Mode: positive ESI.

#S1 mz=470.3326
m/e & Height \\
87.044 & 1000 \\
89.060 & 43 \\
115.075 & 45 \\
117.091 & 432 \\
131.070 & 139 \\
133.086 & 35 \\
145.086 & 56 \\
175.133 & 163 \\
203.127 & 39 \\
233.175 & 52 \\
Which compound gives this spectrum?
Likely formula C22H44O9 ([M+NH4]+, ion C22H48NO9+). Retention 8.4 min.
Assigned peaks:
  233.175: C12H25O4+
  175.133: C9H19O3+
  145.086: C7H13O3+
  131.070: C6H11O3+
  117.091: C6H13O2+
  115.075: C6H11O2+
  89.060: C4H9O2+
  87.044: C4H7O2+

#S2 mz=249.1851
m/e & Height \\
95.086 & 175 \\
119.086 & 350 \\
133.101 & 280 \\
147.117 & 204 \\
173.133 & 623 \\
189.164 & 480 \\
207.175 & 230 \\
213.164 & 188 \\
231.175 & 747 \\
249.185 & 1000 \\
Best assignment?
Ion formula C16H25O2+; adduct and structure open. Likely class: Prenol lipids. Retention 8.3 min.
Assigned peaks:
  249.185: C16H25O2+ (precursor)
  231.175: C16H23O+ (loss of H2O)
  213.164: C16H21+ (loss of 2 H2O)
  207.175: C14H23O+ (loss of C2H2O)
  189.164: C14H21+ (loss of C2H4O2)
  173.133: C13H17+ (loss of C3H8O2)
  147.117: C11H15+
  133.101: C10H13+
  119.086: C9H11+
  95.086: C7H11+

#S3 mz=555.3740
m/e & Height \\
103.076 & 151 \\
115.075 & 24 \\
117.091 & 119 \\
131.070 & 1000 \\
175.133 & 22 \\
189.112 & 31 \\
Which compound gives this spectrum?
Ion formula probably C27H55O11+. Retention 8.5 min.
Assigned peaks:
  131.070: C6H11O3+
  117.091: C6H13O2+
  103.076: C5H11O2+

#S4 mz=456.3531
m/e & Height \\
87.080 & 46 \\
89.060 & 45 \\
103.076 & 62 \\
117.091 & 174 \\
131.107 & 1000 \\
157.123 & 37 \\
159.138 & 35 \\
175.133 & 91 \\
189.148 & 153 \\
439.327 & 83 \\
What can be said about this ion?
Likely formula C22H46O8 ([M+NH4]+, ion C22H50NO8+). Likely class: Organooxygen compounds. Retention 8.4 min.
Assigned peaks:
  439.327: C22H47O8+ (loss of NH3)
  189.148: C10H21O3+
  175.133: C9H19O3+
  131.107: C7H15O2+
  117.091: C6H13O2+
  103.076: C5H11O2+
  89.060: C4H9O2+
  87.080: C5H11O+
Candidates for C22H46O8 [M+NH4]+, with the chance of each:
  COCC(C)OCC(C)OCC(C)OCC(C)OCC(C)OCC(C)OCC(C)O (23%)
  COC(C)COC(C)COC(C)COC(C)COC(C)COC(C)COC(C)CO (6%)
  CC(O)CCOC(C)COC(C)COC(C)COC(C)COC(C)COC(C)CO (3%)
  not listed (68%)

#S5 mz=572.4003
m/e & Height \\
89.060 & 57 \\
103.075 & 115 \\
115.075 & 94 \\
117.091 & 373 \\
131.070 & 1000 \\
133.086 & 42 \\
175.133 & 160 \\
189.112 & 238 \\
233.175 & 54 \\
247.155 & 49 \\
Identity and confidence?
Likely formula C27H54O11 ([M+NH4]+, ion C27H58NO11+). Likely class: Organooxygen compounds. Retention 8.3 min.
Assigned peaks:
  247.155: C12H23O5+
  233.175: C12H25O4+
  189.112: C9H17O4+
  175.133: C9H19O3+
  133.086: C6H13O3+
  131.070: C6H11O3+
  117.091: C6H13O2+
  115.075: C6H11O2+
  103.075: C5H11O2+
  89.060: C4H9O2+
Candidates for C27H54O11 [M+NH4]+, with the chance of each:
  CC(O)COC(C)COC(C)COC(C)COC(C)COC(C)COC(C)COC(C)COC(C)C(=O)O (in silico) (21%)
  CC(O)COC(C)COC(C)COC(C)C(=O)OC(C)COC(C)COC(C)COC(C)COC(C)CO (6%)
  CC(O)COC(C)COC(C)COC(C)COC(C)COC(C)COC(C)COC(C)COCCC(=O)O (4%)
  not listed (69%)

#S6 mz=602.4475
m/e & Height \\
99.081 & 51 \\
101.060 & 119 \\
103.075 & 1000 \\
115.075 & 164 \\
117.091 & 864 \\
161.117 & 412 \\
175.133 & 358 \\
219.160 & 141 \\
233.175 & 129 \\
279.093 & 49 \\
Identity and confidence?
Likely formula C29H60O11 ([M+NH4]+, ion C29H64NO11+). Retention 8.4 min.
Assigned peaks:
  233.175: C12H25O4+
  219.160: C11H23O4+
  175.133: C9H19O3+
  161.117: C8H17O3+
  117.091: C6H13O2+
  115.075: C6H11O2+
  103.075: C5H11O2+
  101.060: C5H9O2+
  99.081: C6H11O+

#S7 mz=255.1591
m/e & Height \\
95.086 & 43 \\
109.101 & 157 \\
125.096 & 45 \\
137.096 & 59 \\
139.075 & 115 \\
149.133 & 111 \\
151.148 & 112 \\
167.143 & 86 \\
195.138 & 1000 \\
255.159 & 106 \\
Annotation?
Ion formula C14H23O4+; adduct and structure open. Retention 8.4 min.
Assigned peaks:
  255.159: C14H23O4+ (precursor)
  195.138: C12H19O2+ (loss of C2H4O2)
  167.143: C11H19O+ (loss of C3H4O3)
  151.148: C11H19+
  149.133: C11H17+
  139.075: C8H11O2+
  137.096: C9H13O+
  125.096: C8H13O+
  109.101: C8H13+
  95.086: C7H11+

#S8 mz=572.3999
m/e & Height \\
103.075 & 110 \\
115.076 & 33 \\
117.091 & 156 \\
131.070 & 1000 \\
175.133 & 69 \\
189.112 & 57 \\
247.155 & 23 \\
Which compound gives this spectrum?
Likely formula C27H54O11 ([M+NH4]+, ion C27H58NO11+). Likely class: Organooxygen compounds. Retention 8.4 min.
Assigned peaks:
  189.112: C9H17O4+
  175.133: C9H19O3+
  131.070: C6H11O3+
  117.091: C6H13O2+
  103.075: C5H11O2+
Candidates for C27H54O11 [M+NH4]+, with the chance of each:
  CC(O)COC(C)COC(C)COC(C)COC(C)COC(C)COC(C)COC(C)COC(C)C(=O)O (in silico) (21%)
  CC(O)COC(C)COC(C)COC(C)C(=O)OC(C)COC(C)COC(C)COC(C)COC(C)CO (6%)
  CC(O)COC(C)COC(C)COC(C)COC(C)COC(C)COC(C)COC(C)COCCC(=O)O (4%)
  not listed (69%)

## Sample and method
Source given for the study: environmental samples
Instrument: Q Exactive
Material: aerosol filter extract
Project: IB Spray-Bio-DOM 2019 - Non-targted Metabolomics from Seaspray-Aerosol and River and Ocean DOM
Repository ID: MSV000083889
